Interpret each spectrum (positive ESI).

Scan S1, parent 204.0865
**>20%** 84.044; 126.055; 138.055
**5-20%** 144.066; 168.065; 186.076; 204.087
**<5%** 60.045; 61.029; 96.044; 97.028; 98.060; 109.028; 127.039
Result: The ion is C8H14NO5+. Likely class: Organooxygen compounds. Retention 775 s.
Peaks:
- 61.029 C2H5O2+ loss of C6H9NO3
- 84.044 C4H6NO+ loss of C4H8O4
- 126.055 C6H8NO2+ loss of C2H6O3
- 138.055 C7H8NO2+ loss of CH6O3
- 144.066 C6H10NO3+ loss of C2H4O2
- 168.065 C8H10NO3+ loss of 2 H2O
- 186.076 C8H12NO4+ loss of H2O
- 204.087 precursor

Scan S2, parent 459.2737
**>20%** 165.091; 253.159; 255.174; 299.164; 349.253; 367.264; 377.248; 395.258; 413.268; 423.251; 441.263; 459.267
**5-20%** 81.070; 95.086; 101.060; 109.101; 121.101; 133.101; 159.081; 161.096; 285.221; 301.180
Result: The ion is C27H39O6+. Retention 772 s.
Peaks:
- 81.070 C6H9+
- 95.086 C7H11+
- 101.060 C5H9O2+
- 109.101 C8H13+
- 121.101 C9H13+
- 133.101 C10H13+
- 159.081 C11H11O+
- 161.096 C11H13O+
- 165.091 C10H13O2+
- 253.159 C18H21O+
- 255.174 C18H23O+
- 285.221 C20H29O+ loss of C7H10O5
- 299.164 C19H23O3+ loss of C8H16O3
- 301.180 C19H25O3+ loss of C8H14O3
- 349.253 C25H33O+ loss of C2H6O5
- 367.264 C25H35O2+ loss of C2H4O4
- 377.248 C26H33O2+ loss of CH6O4
- 395.258 C26H35O3+ loss of CH2O2 + H2O
- 413.268 C26H37O4+ loss of CH2O2
- 441.263 C27H37O5+ loss of H2O

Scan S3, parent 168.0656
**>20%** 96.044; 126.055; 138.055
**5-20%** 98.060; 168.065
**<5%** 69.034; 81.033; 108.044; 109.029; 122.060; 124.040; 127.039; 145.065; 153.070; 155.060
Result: The ion is C8H10NO3+. Possibly formed in the source. Retention 773 s.
Peaks:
- 96.044 C5H6NO+ loss of C3H4O2
- 98.060 C5H8NO+ loss of C3H2O2
- 126.055 C6H8NO2+ loss of C2H2O
- 138.055 C7H8NO2+ loss of CH2O
- 168.065 precursor

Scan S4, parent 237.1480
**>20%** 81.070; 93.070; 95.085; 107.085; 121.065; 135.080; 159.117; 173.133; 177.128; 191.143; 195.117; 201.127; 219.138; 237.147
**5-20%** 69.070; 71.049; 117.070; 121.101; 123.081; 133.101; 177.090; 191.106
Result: C14H21O3+; most likely C14H20O3 as [M+H]+. No structure assigned. Retention 773 s.
Peaks:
- 69.070 C5H9+ loss of C9H12O3
- 71.049 C4H7O+ loss of C10H14O2
- 81.070 C6H9+ loss of C8H12O3
- 93.070 C7H9+ loss of C7H12O3
- 95.085 C7H11+ loss of C7H10O3
- 107.085 C8H11+ loss of C6H10O3
- 117.070 C9H9+ loss of C5H12O3
- 121.065 C8H9O+ loss of C6H12O2
- 121.101 C9H13+ loss of C5H8O3
- 123.081 C8H11O+ loss of C6H10O2
- 133.101 C10H13+ loss of C4H8O3
- 135.080 C9H11O+ loss of C5H10O2
- 159.117 C12H15+ loss of C2H6O3
- 173.133 C13H17+ loss of CH2O2 + H2O
- 177.090 C11H13O2+ loss of C3H8O
- 177.128 C12H17O+ loss of C2H4O2
- 191.106 C12H15O2+ loss of C2H6O
- 191.143 C13H19O+ loss of CH2O2
- 201.127 C14H17O+ loss of 2 H2O
- 219.138 C14H19O2+ loss of H2O
- 237.147 precursor

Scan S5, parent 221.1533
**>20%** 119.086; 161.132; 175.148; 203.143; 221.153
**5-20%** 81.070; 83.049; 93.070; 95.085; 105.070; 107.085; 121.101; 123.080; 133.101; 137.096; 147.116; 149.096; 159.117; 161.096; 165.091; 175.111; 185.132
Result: The ion is C14H21O2+. Retention 769 s.
Peaks:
- 81.070 C6H9+ loss of C8H12O2
- 83.049 C5H7O+ loss of C9H14O
- 93.070 C7H9+ loss of C7H12O2
- 95.085 C7H11+ loss of C7H10O2
- 105.070 C8H9+ loss of C6H12O2
- 107.085 C8H11+ loss of C6H10O2
- 119.086 C9H11+ loss of C5H10O2
- 121.101 C9H13+ loss of C5H8O2
- 123.080 C8H11O+ loss of C6H10O
- 133.101 C10H13+ loss of C4H8O2
- 137.096 C9H13O+ loss of C5H8O
- 147.116 C11H15+ loss of C3H6O2
- 149.096 C10H13O+ loss of C4H8O
- 159.117 C12H15+ loss of C2H6O2
- 161.096 C11H13O+ loss of C3H8O
- 161.132 C12H17+ loss of C2H4O2
- 165.091 C10H13O2+ loss of C4H8
- 175.111 C12H15O+ loss of C2H6O
- 175.148 C13H19+ loss of CH2O2
- 185.132 C14H17+ loss of 2 H2O
- 203.143 C14H19O+ loss of H2O
- 221.153 precursor

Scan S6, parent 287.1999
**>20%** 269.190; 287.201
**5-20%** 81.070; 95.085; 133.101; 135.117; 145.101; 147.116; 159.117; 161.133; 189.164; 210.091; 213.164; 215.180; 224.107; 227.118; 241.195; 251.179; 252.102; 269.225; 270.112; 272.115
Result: The ion is C19H27O2+. Retention 771 s.
Peaks:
- 81.070 C6H9+
- 95.085 C7H11+ loss of C12H16O2
- 133.101 C10H13+ loss of C9H14O2
- 135.117 C10H15+ loss of C9H12O2
- 145.101 C11H13+ loss of C8H14O2
- 147.116 C11H15+ loss of C8H12O2
- 159.117 C12H15+ loss of C7H12O2
- 161.133 C12H17+ loss of C7H10O2
- 189.164 C14H21+ loss of C5H6O2
- 213.164 C16H21+ loss of C3H6O2
- 215.180 C16H23+ loss of C3H4O2
- 241.195 C18H25+ loss of CH2O2
- 251.179 C19H23+ loss of 2 H2O
- 269.190 C19H25O+ loss of H2O
- 287.201 precursor

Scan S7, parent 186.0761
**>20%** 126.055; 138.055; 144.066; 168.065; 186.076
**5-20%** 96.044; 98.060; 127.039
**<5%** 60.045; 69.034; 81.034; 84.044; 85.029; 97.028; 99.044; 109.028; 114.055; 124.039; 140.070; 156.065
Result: The ion is C8H12NO4+. Likely class: Organooxygen compounds. Retention 776 s.
Peaks:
- 96.044 C5H6NO+ loss of C3H6O3
- 98.060 C5H8NO+ loss of C3H4O3
- 126.055 C6H8NO2+ loss of C2H4O2
- 127.039 C6H7O3+ loss of C2H5NO
- 138.055 C7H8NO2+ loss of CH4O2
- 144.066 C6H10NO3+ loss of C2H2O
- 168.065 C8H10NO3+ loss of H2O
- 186.076 precursor

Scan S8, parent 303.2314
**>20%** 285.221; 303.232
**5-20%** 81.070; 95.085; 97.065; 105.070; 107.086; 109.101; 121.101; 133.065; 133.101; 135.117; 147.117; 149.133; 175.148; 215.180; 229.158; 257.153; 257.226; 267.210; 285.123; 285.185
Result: The ion is C20H31O2+. Retention 769 s.
Peaks:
- 81.070 C6H9+
- 95.085 C7H11+
- 97.065 C6H9O+
- 105.070 C8H9+ loss of C12H22O2
- 107.086 C8H11+ loss of C12H20O2
- 109.101 C8H13+ loss of C12H18O2
- 121.101 C9H13+ loss of C11H18O2
- 133.065 C9H9O+ loss of C11H22O
- 133.101 C10H13+ loss of C10H18O2
- 135.117 C10H15+ loss of C10H16O2
- 147.117 C11H15+ loss of C9H16O2
- 149.133 C11H17+ loss of C9H14O2
- 175.148 C13H19+ loss of C7H12O2
- 215.180 C16H23+ loss of C4H8O2
- 229.158 C16H21O+ loss of C4H10O
- 257.226 C19H29+ loss of CH2O2
- 267.210 C20H27+ loss of 2 H2O
- 285.221 C20H29O+ loss of H2O
- 303.232 precursor

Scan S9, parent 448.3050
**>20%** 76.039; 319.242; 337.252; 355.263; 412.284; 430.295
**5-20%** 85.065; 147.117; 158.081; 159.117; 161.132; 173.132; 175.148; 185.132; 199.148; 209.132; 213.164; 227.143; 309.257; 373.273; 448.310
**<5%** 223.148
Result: C26H42NO5+; most likely C26H41NO5 as [M+H]+. No structure assigned. Likely class: Steroids and steroid derivatives. Retention 774 s.
Peaks:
- 76.039 C2H6NO2+
- 85.065 C5H9O+
- 147.117 C11H15+
- 158.081 C7H12NO3+
- 159.117 C12H15+
- 161.132 C12H17+
- 173.132 C13H17+
- 175.148 C13H19+
- 185.132 C14H17+
- 199.148 C15H19+
- 209.132 C16H17+
- 213.164 C16H21+
- 223.148 C17H19+
- 227.143 C16H19O+
- 309.257 C23H33+ loss of C3H9NO5
- 319.242 C24H31+ loss of C2H11NO5
- 337.252 C24H33O+ loss of C2H9NO4
- 355.263 C24H35O2+ loss of C2H7NO3
- 373.273 C24H37O3+ loss of C2H5NO2
- 412.284 C26H38NO3+ loss of 2 H2O
- 430.295 C26H40NO4+ loss of H2O
- 448.310 precursor
Candidates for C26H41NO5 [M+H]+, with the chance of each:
- 7-oxo-glycolithocholate, CC(CCC(=O)NCC(=O)O)C1CCC2C3C(=O)CC4CC(O)CCC4(C)C3CCC12C, p=0.18
- CC(CCC(=O)NCC(=O)O)C1CCC2C3CC(=O)C4CC(O)CCC4(C)C3CCC12C (in silico), p=0.03
- something else, p=0.79

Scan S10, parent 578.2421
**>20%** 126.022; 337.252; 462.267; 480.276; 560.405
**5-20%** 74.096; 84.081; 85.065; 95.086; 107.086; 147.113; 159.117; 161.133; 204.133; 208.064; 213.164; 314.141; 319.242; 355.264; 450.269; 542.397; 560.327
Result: The ion is C26H44NO9S2+. Likely class: Steroids and steroid derivatives. Retention 777 s.
Peaks:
- 74.096 C4H12N+
- 84.081 C5H10N+
- 85.065 C5H9O+
- 95.086 C7H11+
- 107.086 C8H11+
- 126.022 C2H8NO3S+
- 159.117 C12H15+
- 161.133 C12H17+
- 208.064 C7H14NO4S+
- 213.164 C16H21+
- 314.141 C15H24NO4S+
- 319.242 C24H31+
- 337.252 C24H33O+
- 355.264 C24H35O2+
- 480.276 C26H42NO5S+ loss of H2O4S

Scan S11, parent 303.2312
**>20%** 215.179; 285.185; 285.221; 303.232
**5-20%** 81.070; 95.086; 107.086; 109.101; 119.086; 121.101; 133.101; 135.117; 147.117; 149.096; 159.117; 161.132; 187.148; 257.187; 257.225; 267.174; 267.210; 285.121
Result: The ion is C20H31O2+. Retention 779 s.
Peaks:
- 81.070 C6H9+
- 95.086 C7H11+
- 107.086 C8H11+ loss of C12H20O2
- 109.101 C8H13+ loss of C12H18O2
- 119.086 C9H11+ loss of C11H20O2
- 121.101 C9H13+ loss of C11H18O2
- 133.101 C10H13+ loss of C10H18O2
- 135.117 C10H15+ loss of C10H16O2
- 147.117 C11H15+ loss of C9H16O2
- 149.096 C10H13O+ loss of C10H18O
- 159.117 C12H15+ loss of C8H16O2
- 161.132 C12H17+ loss of C8H14O2
- 187.148 C14H19+ loss of C6H12O2
- 215.179 C16H23+ loss of C4H8O2
- 257.225 C19H29+ loss of CH2O2
- 267.210 C20H27+ loss of 2 H2O
- 285.221 C20H29O+ loss of H2O
- 303.232 precursor

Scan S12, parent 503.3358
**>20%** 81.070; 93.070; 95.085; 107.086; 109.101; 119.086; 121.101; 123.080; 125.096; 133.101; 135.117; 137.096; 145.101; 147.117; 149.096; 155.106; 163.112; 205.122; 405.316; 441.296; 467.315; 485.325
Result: The ion is C30H47O6+. Retention 772 s.
Peaks:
- 81.070 C6H9+
- 93.070 C7H9+
- 95.085 C7H11+
- 107.086 C8H11+
- 109.101 C8H13+
- 119.086 C9H11+
- 121.101 C9H13+
- 123.080 C8H11O+
- 125.096 C8H13O+
- 133.101 C10H13+
- 135.117 C10H15+
- 137.096 C9H13O+
- 145.101 C11H13+
- 147.117 C11H15+
- 149.096 C10H13O+
- 155.106 C9H15O2+
- 163.112 C11H15O+
- 205.122 C13H17O2+
- 405.316 C29H41O+ loss of CH6O5
- 467.315 C30H43O4+ loss of 2 H2O
- 485.325 C30H45O5+ loss of H2O

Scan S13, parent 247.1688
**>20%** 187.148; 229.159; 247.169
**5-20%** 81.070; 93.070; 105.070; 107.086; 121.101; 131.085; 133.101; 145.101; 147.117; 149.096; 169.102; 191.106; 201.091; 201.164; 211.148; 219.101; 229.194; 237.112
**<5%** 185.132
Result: The ion is C16H23O2+. Retention 778 s.
Peaks:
- 81.070 C6H9+ loss of C10H14O2
- 93.070 C7H9+ loss of C9H14O2
- 105.070 C8H9+ loss of C8H14O2
- 107.086 C8H11+ loss of C8H12O2
- 121.101 C9H13+ loss of C7H10O2
- 131.085 C10H11+ loss of C6H12O2
- 133.101 C10H13+ loss of C6H10O2
- 145.101 C11H13+ loss of C5H10O2
- 147.117 C11H15+ loss of C5H8O2
- 149.096 C10H13O+ loss of C6H10O
- 169.102 C13H13+ loss of C3H10O2
- 185.132 C14H17+ loss of C2H6O2
- 187.148 C14H19+ loss of C2H4O2
- 191.106 C12H15O2+ loss of C4H8
- 201.164 C15H21+ loss of CH2O2
- 211.148 C16H19+ loss of 2 H2O
- 229.159 C16H21O+ loss of H2O
- 247.169 precursor

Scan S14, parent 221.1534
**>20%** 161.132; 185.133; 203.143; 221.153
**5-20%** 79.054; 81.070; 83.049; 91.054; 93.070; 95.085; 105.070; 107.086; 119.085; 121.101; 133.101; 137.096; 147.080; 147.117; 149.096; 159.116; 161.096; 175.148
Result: The ion is C14H21O2+. Retention 777 s.
Peaks:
- 79.054 C6H7+ loss of C8H14O2
- 81.070 C6H9+ loss of C8H12O2
- 83.049 C5H7O+ loss of C9H14O
- 91.054 C7H7+ loss of C7H14O2
- 93.070 C7H9+ loss of C7H12O2
- 95.085 C7H11+ loss of C7H10O2
- 105.070 C8H9+ loss of C6H12O2
- 107.086 C8H11+ loss of C6H10O2
- 119.085 C9H11+ loss of C5H10O2
- 121.101 C9H13+ loss of C5H8O2
- 133.101 C10H13+ loss of C4H8O2
- 137.096 C9H13O+ loss of C5H8O
- 147.080 C10H11O+ loss of C4H10O
- 147.117 C11H15+ loss of C3H6O2
- 149.096 C10H13O+ loss of C4H8O
- 159.116 C12H15+ loss of C2H6O2
- 161.096 C11H13O+ loss of C3H8O
- 161.132 C12H17+ loss of C2H4O2
- 175.148 C13H19+ loss of CH2O2
- 185.133 C14H17+ loss of 2 H2O
- 203.143 C14H19O+ loss of H2O
- 221.153 precursor

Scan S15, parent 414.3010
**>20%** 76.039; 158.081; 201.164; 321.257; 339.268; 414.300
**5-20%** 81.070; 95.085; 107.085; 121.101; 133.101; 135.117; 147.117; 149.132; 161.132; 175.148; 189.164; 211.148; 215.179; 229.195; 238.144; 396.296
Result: The ion is C26H40NO3+. Likely class: Steroids and steroid derivatives. Possibly formed in the source. Retention 779 s.
Peaks:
- 76.039 C2H6NO2+
- 81.070 C6H9+
- 95.085 C7H11+
- 107.085 C8H11+
- 121.101 C9H13+
- 133.101 C10H13+
- 135.117 C10H15+
- 147.117 C11H15+
- 149.132 C11H17+
- 158.081 C7H12NO3+
- 161.132 C12H17+
- 175.148 C13H19+
- 189.164 C14H21+
- 201.164 C15H21+
- 211.148 C16H19+
- 215.179 C16H23+ loss of C10H17NO3
- 229.195 C17H25+ loss of C9H15NO3
- 238.144 C13H20NO3+ loss of C13H20
- 321.257 C24H33+ loss of C2H7NO3
- 339.268 C24H35O+ loss of C2H5NO2
- 414.300 precursor

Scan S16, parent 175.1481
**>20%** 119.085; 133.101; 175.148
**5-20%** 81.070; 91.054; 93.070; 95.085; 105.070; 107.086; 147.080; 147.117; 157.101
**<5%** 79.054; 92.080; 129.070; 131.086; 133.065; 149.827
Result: The ion is C13H19+. Retention 773 s.
Peaks:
- 79.054 C6H7+ loss of C7H12
- 81.070 C6H9+ loss of C7H10
- 91.054 C7H7+ loss of C6H12
- 93.070 C7H9+ loss of C6H10
- 95.085 C7H11+ loss of C6H8
- 105.070 C8H9+ loss of C5H10
- 107.086 C8H11+ loss of C5H8
- 119.085 C9H11+ loss of C4H8
- 131.086 C10H11+ loss of C3H8
- 133.101 C10H13+ loss of C3H6
- 147.117 C11H15+ loss of C2H4
- 175.148 precursor
Candidates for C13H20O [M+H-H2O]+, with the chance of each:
- 2,5,5-trimethyl-1,3,6,7-tetrahydronaphthalen-2-ol, CC1(O)CC=C2C(=CCCC2(C)C)C1, p=0.12
- CC1=CC2=CC(O)CC(C)(C)C2CC1 (in silico), p=0.03
- something else, p=0.85

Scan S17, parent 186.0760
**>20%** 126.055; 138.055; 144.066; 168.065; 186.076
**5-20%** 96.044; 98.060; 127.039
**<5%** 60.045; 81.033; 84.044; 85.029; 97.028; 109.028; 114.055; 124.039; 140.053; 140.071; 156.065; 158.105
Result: The ion is C8H12NO4+. Likely class: Organooxygen compounds. Retention 769 s.
Peaks:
- 96.044 C5H6NO+ loss of C3H6O3
- 98.060 C5H8NO+ loss of C3H4O3
- 109.028 C6H5O2+ loss of C2H7NO2
- 126.055 C6H8NO2+ loss of C2H4O2
- 127.039 C6H7O3+ loss of C2H5NO
- 138.055 C7H8NO2+ loss of CH4O2
- 144.066 C6H10NO3+ loss of C2H2O
- 168.065 C8H10NO3+ loss of H2O
- 186.076 precursor

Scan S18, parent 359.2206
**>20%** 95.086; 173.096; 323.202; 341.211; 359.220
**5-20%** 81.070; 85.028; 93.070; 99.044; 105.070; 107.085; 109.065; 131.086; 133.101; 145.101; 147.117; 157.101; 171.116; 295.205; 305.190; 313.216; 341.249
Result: The ion is C22H31O4+. Retention 770 s.
Peaks:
- 81.070 C6H9+
- 85.028 C4H5O2+
- 93.070 C7H9+
- 95.086 C7H11+
- 99.044 C5H7O2+
- 105.070 C8H9+
- 107.085 C8H11+
- 109.065 C7H9O+
- 131.086 C10H11+
- 133.101 C10H13+
- 145.101 C11H13+
- 147.117 C11H15+
- 157.101 C12H13+
- 171.116 C13H15+ loss of C9H16O4
- 173.096 C12H13O+ loss of C10H18O3
- 295.205 C21H27O+ loss of CH2O2 + H2O
- 305.190 C22H25O+ loss of 3 H2O
- 313.216 C21H29O2+ loss of CH2O2
- 341.211 C22H29O3+ loss of H2O
- 359.220 precursor
Candidates, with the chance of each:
- Canrenoic acid, CC12CCC(=O)C=C1C=CC1C2CCC2(C)C1CCC2(O)CCC(=O)O as [M+H]+, p=0.46
- CC1C(=O)OC2CC3C4CC(=O)C5(O)CC(O)CCC5(C)C4CCC3(C)C21 as [M+H-H2O]+, p=0.10
- CC12CCC(=O)CC1C(=O)CC1C2CCC2(C)C1CCC21CCC(=O)O1 as [M+H]+, p=0.09
- CC1C(=O)OC2CC3C4CC(=O)C5(O)CC=CCC5(C)C4CCC3(C)C21 as [M+H]+, p=0.06
- something else, p=0.29

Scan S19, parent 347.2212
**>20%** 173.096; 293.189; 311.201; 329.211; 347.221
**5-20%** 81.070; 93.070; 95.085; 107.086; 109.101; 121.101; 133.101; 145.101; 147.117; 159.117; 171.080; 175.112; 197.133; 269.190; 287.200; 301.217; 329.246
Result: The ion is C21H31O4+. Retention 772 s.
Peaks:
- 81.070 C6H9+
- 93.070 C7H9+
- 95.085 C7H11+
- 107.086 C8H11+
- 109.101 C8H13+
- 121.101 C9H13+
- 133.101 C10H13+
- 145.101 C11H13+
- 147.117 C11H15+
- 159.117 C12H15+ loss of C9H16O4
- 171.080 C12H11O+ loss of C9H20O3
- 173.096 C12H13O+ loss of C9H18O3
- 175.112 C12H15O+ loss of C9H16O3
- 197.133 C15H17+ loss of C6H14O4
- 269.190 C19H25O+ loss of C2H6O3
- 287.200 C19H27O2+ loss of C2H4O2
- 293.189 C21H25O+ loss of 3 H2O
- 311.201 C21H27O2+ loss of 2 H2O
- 329.211 C21H29O3+ loss of H2O
- 347.221 precursor
Candidates, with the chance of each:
- Tetrahydrocortisone, CC12CCC(O)CC1CCC1C2C(=O)CC2(C)C1CCC2(O)C(=O)CO as [M+H-H2O]+, p=0.30
- CC12CCC(O)CC1=CCC1C2CCC2(C)C1CC1OC12C(=O)CO as [M+H]+, p=0.10
- CC(=O)C1CCC2C3=CC(=O)C4CC(O)C(O)CC4(C)C3CCC12C as [M+H]+, p=0.07
- CC12CCC(O)CC1C(=O)C=C1C2CCC2(C)C(C(=O)CO)CCC12 as [M+H]+ (in silico), p=0.03
- something else, p=0.50

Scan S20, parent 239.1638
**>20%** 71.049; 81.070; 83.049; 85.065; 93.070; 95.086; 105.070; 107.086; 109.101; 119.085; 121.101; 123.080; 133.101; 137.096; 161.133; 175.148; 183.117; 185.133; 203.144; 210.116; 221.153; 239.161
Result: The ion is C14H23O3+. Retention 768 s.
Peaks:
- 71.049 C4H7O+ loss of C10H16O2
- 81.070 C6H9+ loss of C8H14O3
- 83.049 C5H7O+ loss of C9H16O2
- 85.065 C5H9O+ loss of C9H14O2
- 93.070 C7H9+ loss of C7H14O3
- 95.086 C7H11+ loss of C7H12O3
- 105.070 C8H9+ loss of C6H14O3
- 107.086 C8H11+ loss of C6H12O3
- 109.101 C8H13+ loss of C6H10O3
- 119.085 C9H11+ loss of C5H12O3
- 121.101 C9H13+ loss of C5H10O3
- 123.080 C8H11O+ loss of C6H12O2
- 133.101 C10H13+ loss of C4H10O3
- 137.096 C9H13O+ loss of C5H10O2
- 161.133 C12H17+ loss of C2H6O3
- 175.148 C13H19+ loss of CH2O2 + H2O
- 185.133 C14H17+ loss of 3 H2O
- 203.144 C14H19O+ loss of 2 H2O
- 221.153 C14H21O2+ loss of H2O

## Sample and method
Sample origin: Homo sapiens
Method: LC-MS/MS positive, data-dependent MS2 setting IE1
Material: meconium
Project: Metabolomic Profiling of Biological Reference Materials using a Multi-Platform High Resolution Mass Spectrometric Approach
Keywords: Metabolomics, Biofluid
